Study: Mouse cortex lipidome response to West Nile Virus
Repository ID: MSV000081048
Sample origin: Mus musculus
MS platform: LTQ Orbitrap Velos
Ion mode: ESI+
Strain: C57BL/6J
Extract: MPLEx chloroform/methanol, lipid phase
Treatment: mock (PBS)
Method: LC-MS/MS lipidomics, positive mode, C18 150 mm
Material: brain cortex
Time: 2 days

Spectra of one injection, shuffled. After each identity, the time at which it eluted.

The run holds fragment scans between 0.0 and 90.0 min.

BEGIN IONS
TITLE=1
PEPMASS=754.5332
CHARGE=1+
91.0541 38 C7H7+
93.0697 24 C7H9+
95.0854 59 C7H11+
105.0697 29 C8H9+
109.1010 32 C8H13+
119.0853 40 C9H11+
133.1009 29 C10H13+
203.1788 23 C15H23+
327.2887 100 C20H39O3+
613.5173 18 C40H69O4+
END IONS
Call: Ion C42H77NO8P+, likely [M+H]+ of C42H76NO8P; structure open. Class: Glycerophospholipids. RT = 54.6 min

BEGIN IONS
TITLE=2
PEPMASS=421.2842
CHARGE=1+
251.0810 27 C15H11N2O2+
308.1513 37 C19H20N2O2+•
309.1591 45 C19H21N2O2+
321.1593 38 C20H21N2O2+
322.1626 18
350.1984 54 C22H26N2O2+•
351.2055 3 C22H27N2O2+
363.2061 3 C23H27N2O2+
403.2737 3 C27H35N2O+
421.2840 100 precursor
END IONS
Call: Ion C27H37N2O2+, likely [M+H]+ of C27H36N2O2; structure open. RT = 40.4 min.
Chance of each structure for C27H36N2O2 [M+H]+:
- 1-(2-ethylhexylamino)-4-(pentylamino)anthracene-9,10-dione, CCCCCNc1ccc(NCC(CC)CCCC)c2c1C(=O)c1ccccc1C2=O, p=0.10
- CCCCCCCCNc1ccc(NCCCCC)c2c1C(=O)c1ccccc1C2=O (in silico), p=0.09
- CCCCC(CC)CNc1ccc(NCCC(C)C)c2c1C(=O)c1ccccc1C2=O, p=0.09
- something else, p=0.72

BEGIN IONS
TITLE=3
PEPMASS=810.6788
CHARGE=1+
184.0730 25
252.2681 19 C17H34N+
264.2681 100 C18H34N+
280.2993 11 C19H38N+
282.2787 9 C18H36NO+
292.2994 54 C20H38N+
310.3099 4 C20H40NO+
630.6171 14 C42H80NO2+
632.6325 7 C42H82NO2+
END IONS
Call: HexCer 42:2;O2, C48H91NO8, [M+H]+; hexosylceramide by its class-specific fragments. Only the total of carbons and double bonds is known. RT = 62.5 min

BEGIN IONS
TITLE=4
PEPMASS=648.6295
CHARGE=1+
252.2680 29 C17H34N+
264.2680 100 C18H34N+
282.2786 24 C18H36NO+
292.2992 4 C20H38N+
630.6169 8 C42H80NO2+
648.6271 9 precursor
END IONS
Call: Ion C42H82NO3+, likely [M+H]+ of C42H81NO3; structure open. Class: Sphingolipids. RT = 62.5 min

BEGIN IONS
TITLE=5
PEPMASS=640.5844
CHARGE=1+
95.0853 16 C7H11+
97.1009 10 C7H13+
109.1010 12 C8H13+
123.1164 6 C9H15+
254.2829 13 C17H36N+
266.2835 90 C18H36N+
284.2939 100 C18H38NO+
356.3514 10 C22H46NO2+
604.6006 16
622.6109 61
END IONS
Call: Composition C39H78NO5+; not identified further. RT = 61.0 min

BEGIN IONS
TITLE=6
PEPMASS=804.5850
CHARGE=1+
91.0541 9 C7H7+
93.0697 10 C7H9+
119.0852 9 C9H11+
120.9657 11
164.0078 13
322.3459 21 C22H44N+
385.2726 100 C25H37O3+
420.3222 28 C22H47NO4P+
663.5573 9
761.5347 13 C44H76NO7P+•
END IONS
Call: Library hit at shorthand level: PE O-42:7 | C47H82NO7P | [M+H]+. RT = 59.6 min

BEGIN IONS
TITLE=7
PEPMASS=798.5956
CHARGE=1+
93.0697 6 C7H9+
95.0854 12 C7H11+
97.1009 5 C7H13+
109.1010 5 C8H13+
121.1009 5 C9H13+
184.0728 100 C5H15NO4P+
205.1944 5 C15H25+
341.3040 5 C21H41O3+
360.3246 5 C24H42NO+
657.5798 94 C43H77O4+
END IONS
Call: Composition C45H85NO8P+; not identified further. Class: Glycerophospholipids. RT = 59.8 min

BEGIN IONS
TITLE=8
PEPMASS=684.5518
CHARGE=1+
95.0853 12 C7H11+
97.1010 7 C7H13+
107.0853 7 C8H11+
109.1009 10 C8H13+
121.1008 11 C9H13+
131.0851 6 C10H11+
135.1166 11 C10H15+
293.2253 7 C22H29+
339.2885 100 C21H39O3+
385.2725 15 C25H37O3+
END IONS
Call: Best ion formula, uncertain: C43H74NO5+. RT = 58.1 min

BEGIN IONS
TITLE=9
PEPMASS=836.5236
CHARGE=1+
91.0540 68 C7H7+
93.0696 50 C7H9+
95.0853 39 C7H11+
105.0696 44 C8H9+
117.0695 45 C9H9+
119.0851 52 C9H11+
131.0851 66 C10H11+
133.1008 30 C10H13+
145.1007 36 C11H13+
695.5005 100 C47H67O4+
END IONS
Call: Composition C49H75NO8P+; not identified further. RT = 46.9 min

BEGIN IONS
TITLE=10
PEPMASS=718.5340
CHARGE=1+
95.0854 100 C7H11+
97.1010 41 C7H13+
109.1009 68 C8H13+
121.1009 25 C9H13+
123.1165 30 C9H15+
135.1165 26 C10H15+
265.2518 22 C18H33O+
282.2784 19 C18H36NO+
308.2939 22 C20H38NO+
577.5178 83 C37H69O4+
END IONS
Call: Composition C39H77NO8P+; not identified further. RT = 55.2 min

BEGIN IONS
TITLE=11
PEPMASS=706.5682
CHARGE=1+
95.0853 6 C7H11+
184.0729 100 C5H15NO4P+
185.0764 12
282.2785 7 C18H36NO+
283.2817 5
313.2761 4
314.2768 8
315.2787 9
565.5522 5 C37H73O3+
566.5574 56
END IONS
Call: Lipid: PC O-31:0 (C39H80NO7P, [M+H]+). RT = 60.0 min

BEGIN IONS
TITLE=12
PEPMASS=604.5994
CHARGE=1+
252.2679 13 C17H34N+
264.2679 100 C18H34N+
282.2785 21 C18H36NO+
END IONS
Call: Composition C40H78NO2+; not identified further. Class: Sphingolipids. RT = 60.9 min

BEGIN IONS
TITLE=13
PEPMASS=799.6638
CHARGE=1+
120.9658 8
164.0078 13
184.0728 100 C5H15NO4P+
185.0764 11
307.2988 5 C21H39O+
489.2362 6
659.5350 16 C38H76O6P+
757.5118 16
END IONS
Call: SM 41:2;O2, C46H91N2O6P, [M+H]+; sphingomyelin by its class-specific fragments. RT = 58.5 min

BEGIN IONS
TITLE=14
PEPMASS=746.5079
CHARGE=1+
91.0540 16 C7H7+
93.0696 16 C7H9+
95.0853 13 C7H11+
105.0697 12 C8H9+
119.0852 15 C9H11+
131.0851 15 C10H11+
184.0727 80 C5H15NO4P+
264.2678 19 C18H34N+
362.2444 31 C18H37NO4P+
385.2727 100 C25H37O3+
END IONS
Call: Composition C43H73NO7P+; not identified further. Class: Glycerophospholipids. RT = 50.8 min

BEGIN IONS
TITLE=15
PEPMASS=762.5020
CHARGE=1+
183.9944 5
313.2566 4
364.2225 16 C17H35NO5P+
399.2416 100
577.5452 16
621.4855 74 C41H65O4+
744.4902 35
END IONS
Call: Lipid: PE 38:7 (C43H72NO8P, [M+H]+). Only the total of carbons and double bonds is known. RT = 38.2 min

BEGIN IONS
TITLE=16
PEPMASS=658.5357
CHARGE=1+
93.0695 4 C7H9+
95.0853 13 C7H11+
109.1009 9 C8H13+
119.0852 5 C9H11+
131.0850 6 C10H11+
159.1161 4 C12H15+
257.2462 6 C16H33O2+
311.2369 4 C22H31O+
313.2726 100 C19H37O3+
385.2721 11 C25H37O3+
END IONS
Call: [M+NH4]+ of DG 16:0_22:6, C41H68O5; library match, given at the level the spectrum supports. RT = 57.7 min

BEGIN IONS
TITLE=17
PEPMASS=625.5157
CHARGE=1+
91.0540 29 C7H7+
93.0696 26 C7H9+
95.0853 50 C7H11+
109.1008 31 C8H13+
119.0851 34 C9H11+
121.1008 37 C9H13+
133.1007 26 C10H13+
135.1163 27 C10H15+
339.2883 100 C21H39O3+
625.5161 40 precursor
END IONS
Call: Composition C41H69O4+; not identified further. RT = 45.5 min
